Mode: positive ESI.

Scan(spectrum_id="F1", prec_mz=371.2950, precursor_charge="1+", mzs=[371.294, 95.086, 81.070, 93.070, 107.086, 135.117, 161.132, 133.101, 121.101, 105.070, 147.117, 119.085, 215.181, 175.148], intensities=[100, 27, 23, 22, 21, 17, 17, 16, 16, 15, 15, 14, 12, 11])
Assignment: The ion is C25H39O2+. Class: Steroids and steroid derivatives. Eluted at 423 s.
Peaks: m/z 371.294 precursor | m/z 175.148 C13H19+ | m/z 161.132 C12H17+ | m/z 147.117 C11H15+ | m/z 135.117 C10H15+ | m/z 133.101 C10H13+ | m/z 121.101 C9H13+ | m/z 119.085 C9H11+ | m/z 107.086 C8H11+ | m/z 105.070 C8H9+ | m/z 95.086 C7H11+ | m/z 93.070 C7H9+ | m/z 81.070 C6H9+

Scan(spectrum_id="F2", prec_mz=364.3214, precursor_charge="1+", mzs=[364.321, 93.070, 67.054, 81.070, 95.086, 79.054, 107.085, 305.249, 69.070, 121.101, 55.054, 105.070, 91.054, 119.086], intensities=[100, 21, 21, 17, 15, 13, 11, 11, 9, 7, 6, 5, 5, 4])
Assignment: C23H42NO2+; most likely C23H42NO2 as [M]+. No structure assigned. Class: Organonitrogen compounds. Eluted at 421 s.
Peaks: m/z 364.321 precursor | m/z 305.249 C20H33O2+ | m/z 121.101 C9H13+ | m/z 119.086 C9H11+ | m/z 107.085 C8H11+ | m/z 105.070 C8H9+ | m/z 95.086 C7H11+ | m/z 93.070 C7H9+ | m/z 91.054 C7H7+ | m/z 81.070 C6H9+ | m/z 79.054 C6H7+ | m/z 69.070 C5H9+ | m/z 67.054 C5H7+ | m/z 55.054 C4H7+

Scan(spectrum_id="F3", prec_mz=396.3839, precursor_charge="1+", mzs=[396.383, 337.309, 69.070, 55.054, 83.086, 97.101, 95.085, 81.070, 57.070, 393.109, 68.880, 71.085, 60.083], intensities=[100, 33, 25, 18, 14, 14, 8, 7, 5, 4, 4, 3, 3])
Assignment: C25H50NO2+; most likely C25H50NO2 as [M]+. No structure assigned. Eluted at 468 s.
Peaks: m/z 396.383 precursor | m/z 337.309 C22H41O2+ | m/z 97.101 C7H13+ | m/z 95.085 C7H11+ | m/z 83.086 C6H11+ | m/z 81.070 C6H9+ | m/z 71.085 C5H11+ | m/z 69.070 C5H9+ | m/z 57.070 C4H9+ | m/z 55.054 C4H7+

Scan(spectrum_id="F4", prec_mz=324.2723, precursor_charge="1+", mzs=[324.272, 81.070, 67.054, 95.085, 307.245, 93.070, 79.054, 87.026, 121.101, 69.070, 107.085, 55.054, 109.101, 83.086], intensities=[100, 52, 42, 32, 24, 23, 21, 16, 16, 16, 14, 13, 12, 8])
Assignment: Formula C20H37NS ([M+H]+), rings plus double bonds: 3. No structure assigned. Eluted at 441 s.
Peaks: m/z 324.272 precursor | m/z 307.245 C20H35S+ | m/z 121.101 C9H13+ | m/z 109.101 C8H13+ | m/z 107.085 C8H11+ | m/z 95.085 C7H11+ | m/z 93.070 C7H9+ | m/z 87.026 C4H7S+ | m/z 83.086 C6H11+ | m/z 81.070 C6H9+ | m/z 79.054 C6H7+ | m/z 69.070 C5H9+ | m/z 67.054 C5H7+ | m/z 55.054 C4H7+

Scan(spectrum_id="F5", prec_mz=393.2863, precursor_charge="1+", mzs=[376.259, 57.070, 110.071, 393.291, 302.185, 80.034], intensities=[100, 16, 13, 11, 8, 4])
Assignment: The ion is C21H37N4O3+. Eluted at 396 s.
Peaks: m/z 376.259 C21H34N3O3+ | m/z 110.071 C5H8N3+ | m/z 57.070 C4H9+

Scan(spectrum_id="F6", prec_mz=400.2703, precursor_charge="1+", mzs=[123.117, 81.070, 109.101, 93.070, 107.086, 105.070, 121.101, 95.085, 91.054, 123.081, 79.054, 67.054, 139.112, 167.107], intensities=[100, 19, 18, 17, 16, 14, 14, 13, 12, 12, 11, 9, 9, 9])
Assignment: C21H38NO6+; most likely C21H34O6 as [M+NH4]+. No structure assigned. Eluted at 378 s.
Peaks: m/z 167.107 C10H15O2+ | m/z 139.112 C9H15O+ | m/z 123.117 C9H15+ | m/z 123.081 C8H11O+ | m/z 121.101 C9H13+ | m/z 109.101 C8H13+ | m/z 107.086 C8H11+ | m/z 105.070 C8H9+ | m/z 95.085 C7H11+ | m/z 93.070 C7H9+ | m/z 91.054 C7H7+ | m/z 81.070 C6H9+ | m/z 79.054 C6H7+ | m/z 67.054 C5H7+

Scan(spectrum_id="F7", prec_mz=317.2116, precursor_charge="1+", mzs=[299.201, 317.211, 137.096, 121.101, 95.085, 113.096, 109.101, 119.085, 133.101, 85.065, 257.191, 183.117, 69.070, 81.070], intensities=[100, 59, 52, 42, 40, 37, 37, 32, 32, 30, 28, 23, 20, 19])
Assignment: Level 3: related to the [M+H-2H2O]+ ion of a known compound, CC1CCC2(CO)C(C(=O)O)=CCCC2C1(C)CCC(CO)CCO, with -H2 (-2.0157 Da). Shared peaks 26, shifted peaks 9. That gives C20H29O3+. The formula is firmer than the structure. Eluted at 424 s.
Peaks: m/z 317.211 precursor | m/z 299.201 C20H27O2+ | m/z 183.117 C14H15+ | m/z 133.101 C10H13+ | m/z 121.101 C9H13+ | m/z 119.085 C9H11+ | m/z 109.101 C8H13+ | m/z 95.085 C7H11+ | m/z 85.065 C5H9O+ | m/z 81.070 C6H9+ | m/z 69.070 C5H9+

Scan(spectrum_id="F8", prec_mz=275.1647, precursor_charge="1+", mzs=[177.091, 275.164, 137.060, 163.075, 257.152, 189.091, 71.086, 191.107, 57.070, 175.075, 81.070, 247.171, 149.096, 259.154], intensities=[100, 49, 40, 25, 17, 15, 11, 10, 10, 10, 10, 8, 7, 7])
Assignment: The ion is C17H23O3+. Eluted at 360 s.
Peaks: m/z 275.164 precursor | m/z 191.107 C12H15O2+ | m/z 189.091 C12H13O2+ | m/z 177.091 C11H13O2+ | m/z 175.075 C11H11O2+ | m/z 163.075 C10H11O2+ | m/z 149.096 C10H13O+ | m/z 137.060 C8H9O2+ | m/z 81.070 C6H9+ | m/z 71.086 C5H11+ | m/z 57.070 C4H9+

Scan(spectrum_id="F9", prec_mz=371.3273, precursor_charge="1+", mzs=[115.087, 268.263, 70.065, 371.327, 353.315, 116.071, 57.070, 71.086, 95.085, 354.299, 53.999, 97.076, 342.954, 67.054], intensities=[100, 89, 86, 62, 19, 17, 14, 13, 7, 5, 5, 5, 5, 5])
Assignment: The ion is C21H43N2O3+. Class: Carboxylic acids and derivatives. Eluted at 414 s.
Peaks: m/z 371.327 precursor | m/z 354.299 C21H40NO3+ | m/z 353.315 C21H41N2O2+ | m/z 268.263 C17H34NO+ | m/z 116.071 C5H10NO2+ | m/z 115.087 C5H11N2O+ | m/z 97.076 C5H9N2+ | m/z 95.085 C7H11+ | m/z 71.086 C5H11+ | m/z 70.065 C4H8N+ | m/z 67.054 C5H7+ | m/z 57.070 C4H9+

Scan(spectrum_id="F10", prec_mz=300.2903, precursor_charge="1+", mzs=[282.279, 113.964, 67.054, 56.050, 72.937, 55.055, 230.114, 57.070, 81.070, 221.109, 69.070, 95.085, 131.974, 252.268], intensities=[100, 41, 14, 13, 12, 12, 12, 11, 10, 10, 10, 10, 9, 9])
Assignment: The ion is C18H38NO2+. Eluted at 407 s.
Peaks: m/z 282.279 C18H36NO+ | m/z 252.268 C17H34N+ | m/z 95.085 C7H11+ | m/z 81.070 C6H9+ | m/z 69.070 C5H9+ | m/z 67.054 C5H7+ | m/z 57.070 C4H9+ | m/z 56.050 C3H6N+ | m/z 55.055 C4H7+

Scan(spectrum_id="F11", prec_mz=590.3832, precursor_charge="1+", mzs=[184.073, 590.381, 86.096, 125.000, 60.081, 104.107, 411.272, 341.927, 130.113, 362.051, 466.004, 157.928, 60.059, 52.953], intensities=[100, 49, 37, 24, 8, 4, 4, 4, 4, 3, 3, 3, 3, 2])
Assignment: C30H57NO8P+; most likely C30H56NO8P as [M+H]+. No structure assigned. Class: Glycerophospholipids. Eluted at 469 s.
Candidates for C30H56NO8P [M+H]+, with the chance of each: CCCCCc1oc(CCCCCCCCCCC(=O)OCC(O)COP(=O)([O-])OCC[N+](C)(C)C)c(C)c1C (in silico) (14%) | CCCCCc1oc(CCCCCCCCCCC(=O)OC(CO)COP(=O)([O-])OCC[N+](C)(C)C)c(C)c1C (in silico) (6%) | not listed (80%)
Peaks: m/z 590.381 precursor | m/z 184.073 C5H15NO4P+ | m/z 125.000 C2H6O4P+ | m/z 104.107 C5H14NO+ | m/z 86.096 C5H12N+ | m/z 60.081 C3H10N+

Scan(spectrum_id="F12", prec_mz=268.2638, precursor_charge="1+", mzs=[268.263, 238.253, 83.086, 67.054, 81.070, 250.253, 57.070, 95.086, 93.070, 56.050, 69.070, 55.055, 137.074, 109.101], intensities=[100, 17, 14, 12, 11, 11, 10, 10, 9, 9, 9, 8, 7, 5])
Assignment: The ion is C17H34NO+. Eluted at 395 s.
Peaks: m/z 268.263 precursor | m/z 250.253 C17H32N+ | m/z 238.253 C16H32N+ | m/z 109.101 C8H13+ | m/z 95.086 C7H11+ | m/z 93.070 C7H9+ | m/z 83.086 C6H11+ | m/z 81.070 C6H9+ | m/z 69.070 C5H9+ | m/z 67.054 C5H7+ | m/z 57.070 C4H9+ | m/z 56.050 C3H6N+ | m/z 55.055 C4H7+

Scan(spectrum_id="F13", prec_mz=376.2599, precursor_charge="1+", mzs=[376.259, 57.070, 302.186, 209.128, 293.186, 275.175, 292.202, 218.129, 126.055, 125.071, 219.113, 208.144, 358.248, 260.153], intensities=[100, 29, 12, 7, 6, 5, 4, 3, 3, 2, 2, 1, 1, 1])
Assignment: The ion is C21H34N3O3+. Class: Benzene and substituted derivatives. Eluted at 391 s.
Peaks: m/z 376.259 precursor | m/z 358.248 C21H32N3O2+ | m/z 302.186 C17H24N3O2+ | m/z 293.186 C16H25N2O3+ | m/z 292.202 C16H26N3O2+ | m/z 275.175 C16H23N2O2+ | m/z 219.113 C12H15N2O2+ | m/z 218.129 C12H16N3O+ | m/z 209.128 C11H17N2O2+ | m/z 208.144 C11H18N3O+ | m/z 126.055 C6H8NO2+ | m/z 125.071 C6H9N2O+ | m/z 57.070 C4H9+

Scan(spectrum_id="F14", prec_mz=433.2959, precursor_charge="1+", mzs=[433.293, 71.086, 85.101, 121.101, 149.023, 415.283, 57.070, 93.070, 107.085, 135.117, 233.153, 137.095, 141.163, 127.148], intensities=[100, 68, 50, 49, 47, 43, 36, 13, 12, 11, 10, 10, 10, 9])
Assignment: The ion is C26H41O5+. Eluted at 355 s.
Peaks: m/z 433.293 precursor | m/z 415.283 C26H39O4+ | m/z 233.153 C15H21O2+ | m/z 149.023 C8H5O3+ | m/z 141.163 C10H21+ | m/z 137.095 C9H13O+ | m/z 135.117 C10H15+ | m/z 127.148 C9H19+ | m/z 121.101 C9H13+ | m/z 107.085 C8H11+ | m/z 93.070 C7H9+ | m/z 85.101 C6H13+ | m/z 71.086 C5H11+ | m/z 57.070 C4H9+

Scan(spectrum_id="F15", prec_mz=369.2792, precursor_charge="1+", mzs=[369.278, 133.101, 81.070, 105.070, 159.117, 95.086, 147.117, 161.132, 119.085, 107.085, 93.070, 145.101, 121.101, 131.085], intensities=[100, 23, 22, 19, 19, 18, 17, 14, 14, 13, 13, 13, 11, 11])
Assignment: The ion is C25H37O2+. Class: Steroids and steroid derivatives. Eluted at 400 s.
Peaks: m/z 369.278 precursor | m/z 161.132 C12H17+ | m/z 159.117 C12H15+ | m/z 147.117 C11H15+ | m/z 145.101 C11H13+ | m/z 133.101 C10H13+ | m/z 131.085 C10H11+ | m/z 121.101 C9H13+ | m/z 119.085 C9H11+ | m/z 107.085 C8H11+ | m/z 105.070 C8H9+ | m/z 95.086 C7H11+ | m/z 93.070 C7H9+ | m/z 81.070 C6H9+

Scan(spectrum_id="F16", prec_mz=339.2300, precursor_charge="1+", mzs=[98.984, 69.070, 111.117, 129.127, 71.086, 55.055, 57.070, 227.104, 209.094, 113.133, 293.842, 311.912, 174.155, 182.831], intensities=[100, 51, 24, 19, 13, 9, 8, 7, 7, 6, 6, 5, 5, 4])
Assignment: C16H36O5P+; most likely C16H35O5P as [M+H]+. No structure assigned. Class: Organic phosphoric acids and derivatives. Eluted at 387 s.
Peaks: m/z 227.104 C8H20O5P+ | m/z 209.094 C8H18O4P+ | m/z 129.127 C8H17O+ | m/z 113.133 C8H17+ | m/z 111.117 C8H15+ | m/z 98.984 H4O4P+ | m/z 71.086 C5H11+ | m/z 69.070 C5H9+ | m/z 57.070 C4H9+ | m/z 55.055 C4H7+

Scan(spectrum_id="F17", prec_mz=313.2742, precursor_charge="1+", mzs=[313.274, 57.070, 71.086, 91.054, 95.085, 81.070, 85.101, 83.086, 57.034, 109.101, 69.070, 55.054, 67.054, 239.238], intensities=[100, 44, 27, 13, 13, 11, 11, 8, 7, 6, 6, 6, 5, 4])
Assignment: The ion is C19H37O3+. Class: Glycerolipids. May be an in-source fragment. Eluted at 453 s.
Peaks: m/z 313.274 precursor | m/z 109.101 C8H13+ | m/z 95.085 C7H11+ | m/z 91.054 C7H7+ | m/z 85.101 C6H13+ | m/z 83.086 C6H11+ | m/z 81.070 C6H9+ | m/z 71.086 C5H11+ | m/z 69.070 C5H9+ | m/z 67.054 C5H7+ | m/z 57.070 C4H9+ | m/z 57.034 C3H5O+ | m/z 55.054 C4H7+

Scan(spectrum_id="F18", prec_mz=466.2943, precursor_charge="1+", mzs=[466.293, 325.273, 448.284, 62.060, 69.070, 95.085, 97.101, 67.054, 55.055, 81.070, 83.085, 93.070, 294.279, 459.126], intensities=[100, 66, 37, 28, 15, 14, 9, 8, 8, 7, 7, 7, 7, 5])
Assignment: Lipid: LPE 17:1 (C22H44NO7P, [M+H]+). The chain is known only by its carbons and double bonds. Eluted at 443 s.
Peaks: m/z 466.293 precursor | m/z 448.284 C22H43NO6P+ | m/z 325.273 C20H37O3+ | m/z 294.279 C19H36NO+ | m/z 97.101 C7H13+ | m/z 95.085 C7H11+ | m/z 93.070 C7H9+ | m/z 83.085 C6H11+ | m/z 81.070 C6H9+ | m/z 69.070 C5H9+ | m/z 67.054 C5H7+ | m/z 62.060 C2H8NO+ | m/z 55.055 C4H7+

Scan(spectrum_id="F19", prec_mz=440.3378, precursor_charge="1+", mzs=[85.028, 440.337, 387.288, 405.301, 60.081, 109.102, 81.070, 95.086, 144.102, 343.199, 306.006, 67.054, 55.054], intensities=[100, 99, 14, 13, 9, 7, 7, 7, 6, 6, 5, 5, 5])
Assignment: Level 3: CAR 18:2;O | C25H45NO5 | [M+H]+. Eluted at 402 s.
Peaks: m/z 440.337 precursor | m/z 405.301 C25H41O4+ | m/z 144.102 C7H14NO2+ | m/z 109.102 C8H13+ | m/z 95.086 C7H11+ | m/z 85.028 C4H5O2+ | m/z 81.070 C6H9+ | m/z 67.054 C5H7+ | m/z 60.081 C3H10N+ | m/z 55.054 C4H7+

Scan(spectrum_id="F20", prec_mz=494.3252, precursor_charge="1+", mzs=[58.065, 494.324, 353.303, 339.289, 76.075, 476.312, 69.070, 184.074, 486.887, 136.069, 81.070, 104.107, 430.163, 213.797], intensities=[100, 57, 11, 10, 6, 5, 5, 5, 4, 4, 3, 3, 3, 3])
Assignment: C24H49NO7P+; most likely C24H48NO7P as [M+H]+. No structure assigned. Class: Glycerophospholipids. Eluted at 472 s.
Candidates for C24H48NO7P [M+H]+, with the chance of each: CCCCCCCCC=CCCCCCCCC(=O)OCC(O)COP(=O)(O)OCCNC (in silico) (16%) | CCCCCCCCC=CCCCCCCCC(=O)OC(CO)COP(=O)(O)OCCNC (in silico) (7%) | not listed (77%)
Peaks: m/z 494.324 precursor | m/z 339.289 C21H39O3+ | m/z 184.074 C5H15NO4P+ | m/z 76.075 C3H10NO+ | m/z 69.070 C5H9+ | m/z 58.065 C3H8N+

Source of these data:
Organism or sample type: Mus musculus
Instrument: Q Exactive
Title: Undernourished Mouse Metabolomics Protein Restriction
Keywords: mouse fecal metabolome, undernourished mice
